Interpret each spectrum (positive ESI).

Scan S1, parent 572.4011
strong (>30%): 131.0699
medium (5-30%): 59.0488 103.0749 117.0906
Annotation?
Likely formula C27H54O11 ([M+NH4]+, ion C27H58NO11+). It comes off at 7.8 min.
Fragment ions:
m/z 131.0699 C6H11O3+
m/z 117.0906 C6H13O2+
m/z 103.0749 C5H11O2+
m/z 59.0488 C3H7O+
Structure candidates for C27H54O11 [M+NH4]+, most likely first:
CC(O)COC(C)COC(C)COC(C)COC(C)COC(C)COC(C)COC(C)COC(C)C(=O)O (in silico): 0.10
CC(O)COC(C)COC(C)COC(C)C(=O)OC(C)COC(C)COC(C)COC(C)COC(C)CO: 0.08
CC(O)COC(C)COC(C)COC(C)COC(C)COC(C)COC(C)COC(C)COCCC(=O)O: 0.07
not listed: 0.75

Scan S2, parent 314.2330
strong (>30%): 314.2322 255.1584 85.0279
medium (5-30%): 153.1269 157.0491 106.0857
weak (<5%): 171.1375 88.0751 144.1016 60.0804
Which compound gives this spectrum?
Level 3: CAR 10:1 | C17H31NO4 | [M+H]+. The chain is known only by its carbons and double bonds. It comes off at 7.6 min.
Fragment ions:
m/z 314.2322 C17H32NO4+ (precursor)
m/z 255.1584 C14H23O4+ (C3H9N lost)
m/z 171.1375 C10H19O2+
m/z 157.0491 C7H9O4+
m/z 153.1269 C10H17O+
m/z 144.1016 C7H14NO2+
m/z 106.0857 C4H12NO2+
m/z 88.0751 C4H10NO+
m/z 85.0279 C4H5O2+
m/z 60.0804 C3H10N+

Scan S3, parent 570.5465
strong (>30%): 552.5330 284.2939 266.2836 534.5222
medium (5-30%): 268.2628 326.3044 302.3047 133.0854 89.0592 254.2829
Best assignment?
Likely formula C35H71NO4 ([M+H]+, ion C35H72NO4+). It comes off at 13.7 min.
Fragment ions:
m/z 552.5330 C35H70NO3+ (H2O lost)
m/z 534.5222 C35H68NO2+ (2 H2O lost)
m/z 326.3044 C20H40NO2+
m/z 302.3047 C18H40NO2+
m/z 284.2939 C18H38NO+
m/z 268.2628 C17H34NO+
m/z 266.2836 C18H36N+
m/z 254.2829 C17H36N+

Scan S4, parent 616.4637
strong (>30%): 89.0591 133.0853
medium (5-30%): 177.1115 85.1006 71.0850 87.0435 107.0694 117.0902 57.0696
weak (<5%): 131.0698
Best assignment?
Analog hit: Polidocanol | CCCCCCCCCCCCOCCOCCOCCOCCOCCOCCOCCOCCOCCO | [M+NH4]+ | delta +15.9949 | +O. Formula C30H62O11, [M+NH4]+. Probably an extra oxygen (hydroxylated or oxidized form); the site is not known. Treat the relationship as a lead only. It comes off at 9.4 min.
Fragment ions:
m/z 177.1115 C8H17O4+
m/z 133.0853 C6H13O3+
m/z 131.0698 C6H11O3+
m/z 117.0902 C6H13O2+
m/z 107.0694 C4H11O3+
m/z 89.0591 C4H9O2+
m/z 87.0435 C4H7O2+
m/z 85.1006 C6H13+
m/z 71.0850 C5H11+
m/z 57.0696 C4H9+

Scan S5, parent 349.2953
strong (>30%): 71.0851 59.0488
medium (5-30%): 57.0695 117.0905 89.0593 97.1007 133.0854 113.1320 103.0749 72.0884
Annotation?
Likely formula C19H40O5 ([M+H]+, ion C19H41O5+). Likely class: Organooxygen compounds. It comes off at 9.8 min.
Fragment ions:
m/z 117.0905 C6H13O2+
m/z 113.1320 C8H17+
m/z 103.0749 C5H11O2+
m/z 97.1007 C7H13+
m/z 71.0851 C5H11+
m/z 59.0488 C3H7O+
m/z 57.0695 C4H9+

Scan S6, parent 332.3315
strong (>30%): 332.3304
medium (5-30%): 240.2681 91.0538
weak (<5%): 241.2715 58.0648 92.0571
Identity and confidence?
Benzyl-dimethyl-tetradecylammonium, CCCCCCCCCCCCCC[N+](C)(C)Cc1ccccc1 or a close isomer (C23H42N, [M]+). Likely class: Benzene and substituted derivatives. It comes off at 9.3 min.
Fragment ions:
m/z 332.3304 C23H42N+ (precursor)
m/z 240.2681 C16H34N+ (C7H8 lost)
m/z 91.0538 C7H7+
m/z 58.0648 C3H8N+
Structure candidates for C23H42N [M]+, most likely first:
Benzyl-dimethyl-tetradecylammonium, CCCCCCCCCCCCCC[N+](C)(C)Cc1ccccc1: 0.96
not listed: 0.04

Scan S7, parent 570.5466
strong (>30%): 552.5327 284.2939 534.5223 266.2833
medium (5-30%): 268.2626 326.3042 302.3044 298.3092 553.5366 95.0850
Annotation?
Likely formula C35H71NO4 ([M+H]+, ion C35H72NO4+). Likely class: Sphingolipids. It comes off at 13.9 min.
Fragment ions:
m/z 552.5327 C35H70NO3+ (H2O lost)
m/z 534.5223 C35H68NO2+ (2 H2O lost)
m/z 326.3042 C20H40NO2+
m/z 302.3044 C18H40NO2+
m/z 298.3092 C19H40NO+
m/z 284.2939 C18H38NO+
m/z 268.2626 C17H34NO+
m/z 266.2833 C18H36N+
m/z 95.0850 C7H11+

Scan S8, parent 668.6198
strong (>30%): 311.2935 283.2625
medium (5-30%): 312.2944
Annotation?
Ion formula probably C41H82NO5+. It comes off at 13.8 min.
Fragment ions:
m/z 311.2935 C20H39O2+
m/z 283.2625 C18H35O2+

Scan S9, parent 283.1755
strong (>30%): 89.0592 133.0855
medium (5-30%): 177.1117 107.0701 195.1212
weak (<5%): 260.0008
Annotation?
Level 3: C12H26O7 | [M+H]+ | Hexaethylene glycol or isomer | OCCOCCOCCOCCOCCOCCO. Class: Organic oxygen compounds / Organooxygen compounds. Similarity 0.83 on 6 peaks. It comes off at 14.2 min.
Fragment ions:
m/z 195.1212 C8H19O5+ (C4H8O2 lost)
m/z 177.1117 C8H17O4+
m/z 133.0855 C6H13O3+
m/z 89.0592 C4H9O2+

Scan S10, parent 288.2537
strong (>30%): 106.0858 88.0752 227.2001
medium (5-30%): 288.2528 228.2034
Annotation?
Lauryl diethanolamide, C16H33NO3, [M+H]+, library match (level 2). SMILES C(CCCC)CCCCCCC(=O)N(CCO)CCO Branching and double-bond position are not determined by this spectrum. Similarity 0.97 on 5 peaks. It comes off at 8.6 min.
Fragment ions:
m/z 288.2528 C16H34NO3+ (precursor)
m/z 227.2001 C14H27O2+ (C2H7NO lost)
m/z 106.0858 C4H12NO2+
m/z 88.0752 C4H10NO+

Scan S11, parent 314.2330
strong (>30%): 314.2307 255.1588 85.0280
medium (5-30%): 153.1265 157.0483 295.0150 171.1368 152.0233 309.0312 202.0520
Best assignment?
Level 3: CAR 10:1 | C17H31NO4 | [M+H]+. The chain is known only by its carbons and double bonds. It comes off at 7.4 min.
Fragment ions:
m/z 314.2307 C17H32NO4+ (precursor)
m/z 255.1588 C14H23O4+ (C3H9N lost)
m/z 171.1368 C10H19O2+
m/z 157.0483 C7H9O4+
m/z 153.1265 C10H17O+
m/z 85.0280 C4H5O2+

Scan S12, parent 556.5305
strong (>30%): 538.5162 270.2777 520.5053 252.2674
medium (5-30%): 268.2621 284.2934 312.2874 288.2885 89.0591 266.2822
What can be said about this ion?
Likely formula C34H69NO4 ([M+H]+, ion C34H70NO4+). Likely class: Sphingolipids. It comes off at 13.1 min.
Fragment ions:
m/z 538.5162 C34H68NO3+ (H2O lost)
m/z 520.5053 C34H66NO2+ (2 H2O lost)
m/z 312.2874 C19H38NO2+
m/z 288.2885 C17H38NO2+
m/z 284.2934 C18H38NO+
m/z 270.2777 C17H36NO+
m/z 268.2621 C17H34NO+
m/z 266.2822 C18H36N+
m/z 252.2674 C17H34N+

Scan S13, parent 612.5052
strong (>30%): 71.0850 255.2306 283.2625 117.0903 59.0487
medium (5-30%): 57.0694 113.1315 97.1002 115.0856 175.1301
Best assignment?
Likely formula C32H66O9 ([M+NH4]+, ion C32H70NO9+). Likely class: Organooxygen compounds. It comes off at 10.9 min.
Fragment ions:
m/z 283.2625 C18H35O2+
m/z 255.2306 C16H31O2+
m/z 117.0903 C6H13O2+
m/z 113.1315 C8H17+
m/z 97.1002 C7H13+
m/z 71.0850 C5H11+
m/z 59.0487 C3H7O+
m/z 57.0694 C4H9+
Structure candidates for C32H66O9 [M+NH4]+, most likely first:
CCCCCCCCOCC(C)OCC(C)OCC(C)OCC(C)OCC(C)OCC(C)OCC(C)OCC(C)O (in silico): 0.19
not listed: 0.81

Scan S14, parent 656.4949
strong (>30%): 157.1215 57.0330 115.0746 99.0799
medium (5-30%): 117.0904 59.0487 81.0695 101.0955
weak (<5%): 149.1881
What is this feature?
Likely formula C33H66O11 ([M+NH4]+, ion C33H70NO11+). Likely class: Organooxygen compounds. It comes off at 9.7 min.
Fragment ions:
m/z 157.1215 C9H17O2+
m/z 117.0904 C6H13O2+
m/z 115.0746 C6H11O2+
m/z 101.0955 C6H13O+
m/z 99.0799 C6H11O+
m/z 81.0695 C6H9+
m/z 59.0487 C3H7O+
m/z 57.0330 C3H5O+
Structure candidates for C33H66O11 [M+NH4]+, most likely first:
C=CCOCC(C)OCC(C)OCC(C)OCC(C)OCC(C)OCC(C)OCC(C)OCC(C)OCC(C)OCC(C)O (in silico): 0.10
C=CCOC(C)COC(C)COC(C)COC(C)COC(C)COC(C)COC(C)COC(C)COC(C)COC(C)CO (in silico): 0.08
CCC(C)(C)C(=O)OCC(C)OCC(C)OCC(C)OCC(C)OCC(C)OCC(C)OCC(C)OCC(C)OCC(C)O: 0.03
C=CCOCCCOCCCOCCCOCCCOCCCOCCCOCCCOCCCOCCCOCC(C)O: 0.03
not listed: 0.76

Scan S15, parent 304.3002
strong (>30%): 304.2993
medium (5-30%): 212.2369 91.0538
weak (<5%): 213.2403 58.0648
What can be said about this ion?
Benzododecinium, CCCCCCCCCCCC[N+](C)(C)Cc1ccccc1 or a close isomer (C21H38N, [M]+). Likely class: Benzene and substituted derivatives. It comes off at 9.0 min.
Fragment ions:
m/z 304.2993 C21H38N+ (precursor)
m/z 212.2369 C14H30N+ (C7H8 lost)
m/z 91.0538 C7H7+
m/z 58.0648 C3H8N+
Structure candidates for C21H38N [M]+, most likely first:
Benzododecinium, CCCCCCCCCCCC[N+](C)(C)Cc1ccccc1: 0.96
not listed: 0.04

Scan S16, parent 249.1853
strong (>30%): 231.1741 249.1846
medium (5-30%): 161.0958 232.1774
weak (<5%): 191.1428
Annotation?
Likely formula C16H24O2 ([M+H]+, ion C16H25O2+). It comes off at 8.0 min.
Fragment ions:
m/z 249.1846 C16H25O2+ (precursor)
m/z 231.1741 C16H23O+ (H2O lost)
m/z 191.1428 C13H19O+ (C3H6O lost)
m/z 161.0958 C11H13O+ (C5H12O lost)
Structure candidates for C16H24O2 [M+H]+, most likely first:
CC1=C2CC3CC(CO)C(C)C2(CC1=O)C3(C)C: 0.13
CCCC1CCC2=C(CCC3(C)C2=CCC3O)O1: 0.08
CC1(C)CCCC2(C)C1=CC(=O)C1(C)OCCC21: 0.04
not listed: 0.75

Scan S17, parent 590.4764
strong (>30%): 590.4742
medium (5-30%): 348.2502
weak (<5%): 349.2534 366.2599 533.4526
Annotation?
Likely formula C34H65NO5 ([M+Na]+, ion C34H65NNaO5+). Likely class: Carboxylic acids and derivatives. It comes off at 13.5 min.
Fragment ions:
m/z 590.4742 C34H65NNaO5+ (precursor)
m/z 366.2599 C19H37NNaO4+
m/z 348.2502 C19H35NNaO3+
Structure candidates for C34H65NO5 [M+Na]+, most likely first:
CC(C)CCCCCCCCCCCC(=O)OC(CCCCCCCCCCCC(C)C)CC(=O)NCC(=O)O: 0.49
NAGly 15:0/17:0, CCCCCCCCCCCCCCC(=O)OC(CCCCCCCC)CCCCCCCC(=O)NCC(=O)O: 0.16
CCCCCCCCCCCCCCC(CC(=O)NCC(=O)O)OC(=O)CCCCCCCCCCCC(C)C: 0.05
not listed: 0.30

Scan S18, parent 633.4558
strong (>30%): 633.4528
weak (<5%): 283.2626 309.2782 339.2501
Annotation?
Likely formula C32H66O10 ([M+Na]+, ion C32H66NaO10+). Likely class: Organooxygen compounds. This ion alone may not settle the call. It comes off at 11.8 min.
Fragment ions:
m/z 633.4528 C32H66NaO10+ (precursor)
m/z 339.2501 C18H36NaO4+
m/z 309.2782 C20H37O2+
m/z 283.2626 C18H35O2+

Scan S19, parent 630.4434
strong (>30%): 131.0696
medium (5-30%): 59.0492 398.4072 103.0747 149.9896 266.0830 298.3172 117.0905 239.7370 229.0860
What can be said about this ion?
Likely formula C30H60O12 ([M+NH4]+, ion C30H64NO12+). It comes off at 8.3 min.
Fragment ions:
m/z 131.0696 C6H11O3+
m/z 117.0905 C6H13O2+
m/z 103.0747 C5H11O2+
m/z 59.0492 C3H7O+
Structure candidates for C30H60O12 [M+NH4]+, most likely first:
CC(O)COC(C)COC(C)COC(C)COC(C)COC(C)COC(C)COC(C)COC(C)COC(C)C(=O)O (in silico): 0.11
CC(O)COC(C)COC(C)COC(C)COC(C)COC(C)COC(C)COC(C)COC(C)COCCC(=O)O: 0.04
not listed: 0.85

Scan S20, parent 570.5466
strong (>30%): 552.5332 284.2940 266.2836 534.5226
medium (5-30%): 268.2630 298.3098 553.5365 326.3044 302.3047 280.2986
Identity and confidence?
Likely formula C35H71NO4 ([M+H]+, ion C35H72NO4+). It comes off at 13.9 min.
Fragment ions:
m/z 552.5332 C35H70NO3+ (H2O lost)
m/z 534.5226 C35H68NO2+ (2 H2O lost)
m/z 326.3044 C20H40NO2+
m/z 302.3047 C18H40NO2+
m/z 298.3098 C19H40NO+
m/z 284.2940 C18H38NO+
m/z 280.2986 C19H38N+
m/z 268.2630 C17H34NO+
m/z 266.2836 C18H36N+

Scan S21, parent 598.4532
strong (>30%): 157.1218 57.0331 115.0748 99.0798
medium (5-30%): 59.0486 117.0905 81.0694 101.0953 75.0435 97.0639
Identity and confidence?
Likely formula C30H60O10 ([M+NH4]+, ion C30H64NO10+). Likely class: Organooxygen compounds. It comes off at 9.5 min.
Fragment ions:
m/z 157.1218 C9H17O2+
m/z 117.0905 C6H13O2+
m/z 115.0748 C6H11O2+
m/z 101.0953 C6H13O+
m/z 99.0798 C6H11O+
m/z 97.0639 C6H9O+
m/z 81.0694 C6H9+
m/z 75.0435 C3H7O2+
m/z 59.0486 C3H7O+
m/z 57.0331 C3H5O+
Structure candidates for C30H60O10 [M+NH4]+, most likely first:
C=CCOCC(C)OCC(C)OCC(C)OCC(C)OCC(C)OCC(C)OCC(C)OCC(C)OCC(C)O (in silico): 0.18
C=CCOC(C)COC(C)COC(C)COC(C)COC(C)COC(C)COC(C)COC(C)COC(C)CO (in silico): 0.05
not listed: 0.77

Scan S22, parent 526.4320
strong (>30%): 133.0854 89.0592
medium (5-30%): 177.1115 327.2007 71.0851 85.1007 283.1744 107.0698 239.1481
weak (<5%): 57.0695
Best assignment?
Likely formula C27H56O8 ([M+NH4]+, ion C27H60NO8+). Likely class: Organooxygen compounds. It comes off at 11.3 min.
Fragment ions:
m/z 327.2007 C14H31O8+
m/z 283.1744 C12H27O7+
m/z 239.1481 C10H23O6+
m/z 107.0698 C4H11O3+
m/z 85.1007 C6H13+
m/z 71.0851 C5H11+
m/z 57.0695 C4H9+
Structure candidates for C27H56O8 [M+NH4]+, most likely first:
CCCCCCCCCCCCCOCCOCCOCCOCCOCCOCCOCCO: 0.19
CCCCCCCCCCCC(C)OCCOCCOCCOCCOCCOCCOCCO (in silico): 0.10
not listed: 0.71

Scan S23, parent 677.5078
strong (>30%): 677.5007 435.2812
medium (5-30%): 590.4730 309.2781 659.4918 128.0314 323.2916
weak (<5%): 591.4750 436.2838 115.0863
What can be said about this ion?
Likely formula C37H70N2O7 ([M+Na]+, ion C37H70N2NaO7+). Likely class: Carboxylic acids and derivatives. It comes off at 13.0 min.
Fragment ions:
m/z 677.5007 C37H70N2NaO7+ (precursor)
m/z 590.4730 C34H65NNaO5+ (C3H5NO2 lost)
m/z 435.2812 C22H40N2NaO5+
m/z 323.2916 C19H40NaO2+
m/z 309.2781 C20H37O2+
m/z 128.0314 C3H7NNaO3+
m/z 115.0863 C5H11N2O+
Structure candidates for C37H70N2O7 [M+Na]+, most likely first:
CC(C)CCCCCCCCCCCC(=O)OC(CCCCCCCCCCCC(C)C)CC(=O)NCC(=O)NC(CO)C(=O)O: 0.48
NAGlySer 15:0/17:0, CCCCCCCCCCCCCCC(=O)OC(CCCCCCCC)CCCCCCCC(=O)NCC(=O)NC(CO)C(=O)O: 0.07
CCCC(C)CCCCCCCCCC(CC(=O)NCC(=O)NC(CO)C(=O)O)OC(=O)CCCCCCCCCCCC(C)C: 0.05
not listed: 0.40

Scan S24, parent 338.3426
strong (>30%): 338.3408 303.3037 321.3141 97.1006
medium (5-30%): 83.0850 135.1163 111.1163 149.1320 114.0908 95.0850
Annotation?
FA 22:1 amide, C22H43NO, [M+H]+ (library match). It comes off at 11.6 min.
Fragment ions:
m/z 338.3408 C22H44NO+ (precursor)
m/z 321.3141 C22H41O+ (NH3 lost)
m/z 303.3037 C22H39+ (H2O + NH3 lost)
m/z 149.1320 C11H17+
m/z 135.1163 C10H15+
m/z 114.0908 C6H12NO+
m/z 111.1163 C8H15+
m/z 97.1006 C7H13+
m/z 95.0850 C7H11+
m/z 83.0850 C6H11+

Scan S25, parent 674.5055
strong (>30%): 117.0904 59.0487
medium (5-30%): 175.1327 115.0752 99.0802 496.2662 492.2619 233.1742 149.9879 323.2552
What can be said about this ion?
[M+NH4]+ of C33H68O12: PPG (11), CC(O)COC(C)COC(C)COC(C)COC(C)COC(C)COC(C)COC(C)COC(C)COC(C)COC(C)CO. Likely class: Organooxygen compounds. It comes off at 8.7 min.
Fragment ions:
m/z 233.1742 C12H25O4+
m/z 175.1327 C9H19O3+
m/z 117.0904 C6H13O2+
m/z 115.0752 C6H11O2+
m/z 99.0802 C6H11O+
m/z 59.0487 C3H7O+
Structure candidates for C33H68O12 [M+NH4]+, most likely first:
PPG (11), CC(O)COC(C)COC(C)COC(C)COC(C)COC(C)COC(C)COC(C)COC(C)COC(C)COC(C)CO: 0.91
not listed: 0.09

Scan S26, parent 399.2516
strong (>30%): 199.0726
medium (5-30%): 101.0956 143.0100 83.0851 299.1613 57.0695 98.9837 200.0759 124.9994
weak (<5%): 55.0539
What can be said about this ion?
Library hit: Tri(butoxyethyl)phosphate; C18H39O7P; [M+H]+; CCCCOCCOP(=O)(OCCOCCCC)OCCOCCCC. It comes off at 9.6 min.
Fragment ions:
m/z 299.1613 C12H28O6P+
m/z 199.0726 C6H16O5P+
m/z 143.0100 C2H8O5P+
m/z 124.9994 C2H6O4P+
m/z 101.0956 C6H13O+
m/z 98.9837 H4O4P+
m/z 83.0851 C6H11+
m/z 57.0695 C4H9+

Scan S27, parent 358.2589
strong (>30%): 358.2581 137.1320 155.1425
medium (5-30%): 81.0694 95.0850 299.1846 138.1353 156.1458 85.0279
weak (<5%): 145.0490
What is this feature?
The ion is C19H36NO5+. It comes off at 7.7 min.
Fragment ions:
m/z 358.2581 C19H36NO5+ (precursor)
m/z 299.1846 C16H27O5+ (C3H9N lost)
m/z 155.1425 C10H19O+
m/z 145.0490 C6H9O4+
m/z 137.1320 C10H17+
m/z 95.0850 C7H11+
m/z 85.0279 C4H5O2+
m/z 81.0694 C6H9+

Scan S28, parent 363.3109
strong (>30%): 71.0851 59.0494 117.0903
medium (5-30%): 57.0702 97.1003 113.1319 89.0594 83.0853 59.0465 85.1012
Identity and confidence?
Likely formula C20H42O5 ([M+H]+, ion C20H43O5+). Likely class: Organooxygen compounds. It comes off at 10.1 min.
Fragment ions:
m/z 117.0903 C6H13O2+
m/z 113.1319 C8H17+
m/z 97.1003 C7H13+
m/z 85.1012 C6H13+
m/z 83.0853 C6H11+
m/z 71.0851 C5H11+
m/z 59.0494 C3H7O+
m/z 57.0702 C4H9+
Structure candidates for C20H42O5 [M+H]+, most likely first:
CCCCC(CC)COCC(C)OCC(C)OCC(C)OCC(C)O: 0.24
CCCCCCCCOCC(C)OCC(C)OCC(C)OCC(C)O: 0.18
CCCCC(CC)COC(C)COC(C)COC(C)COC(C)CO: 0.06
3,6,9,12-Tetraoxatetracosan-1-ol, CCCCCCCCCCCCOCCOCCOCCOCCO: 0.06
2-[2-[2-(2-octoxypropoxy)propoxy]propoxy]propan-1-ol, CCCCCCCCOC(C)COC(C)COC(C)COC(C)CO: 0.05
not listed: 0.41

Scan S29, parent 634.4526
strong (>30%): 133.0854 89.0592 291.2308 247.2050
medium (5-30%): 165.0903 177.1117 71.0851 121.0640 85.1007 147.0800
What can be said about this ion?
C33H60O10, seen as [M+NH4]+. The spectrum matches Nonoxynol-9, OCCOCCOCCOCCOCCOCCOCCOCCOCCOc1ccc(CCCCCCCCC)cc1 (MSI level 2). A positional isomer or stereoisomer could give the same spectrum. Belongs to Benzenoids / Phenol ethers. It comes off at 9.9 min.
Fragment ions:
m/z 291.2308 C19H31O2+ from *CCOCCOc1ccc(CCCCCCCCC)cc1
m/z 247.2050 C17H27O+ from *CCOc1ccc(CCCCCCCCC)cc1
m/z 177.1117 C8H17O4+ from *CCOCCOCCOCCO
m/z 165.0903 C10H13O2+
m/z 147.0800 C10H11O+
m/z 133.0854 C6H13O3+ from *CCOCCOCCO
m/z 121.0640 C8H9O+
m/z 89.0592 C4H9O2+ from *CCOCCO
m/z 85.1007 C6H13+ from *CCCCCC
m/z 71.0851 C5H11+ from *CCCCC

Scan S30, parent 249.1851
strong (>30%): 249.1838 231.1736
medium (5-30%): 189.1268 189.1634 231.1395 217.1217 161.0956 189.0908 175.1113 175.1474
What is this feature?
The ion is C16H25O2+. It comes off at 14.3 min.
Fragment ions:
m/z 249.1838 C16H25O2+ (precursor)
m/z 231.1736 C16H23O+ (H2O lost)
m/z 189.1634 C14H21+ (C2H4O2 lost)
m/z 189.1268 C13H17O+ (C3H8O lost)
m/z 175.1474 C13H19+ (C3H6O2 lost)
m/z 175.1113 C12H15O+ (C4H10O lost)
m/z 161.0956 C11H13O+ (C5H12O lost)

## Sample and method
Source given for the study: environmental samples
Mass spectrometer: LTQ Orbitrap Elite
Material: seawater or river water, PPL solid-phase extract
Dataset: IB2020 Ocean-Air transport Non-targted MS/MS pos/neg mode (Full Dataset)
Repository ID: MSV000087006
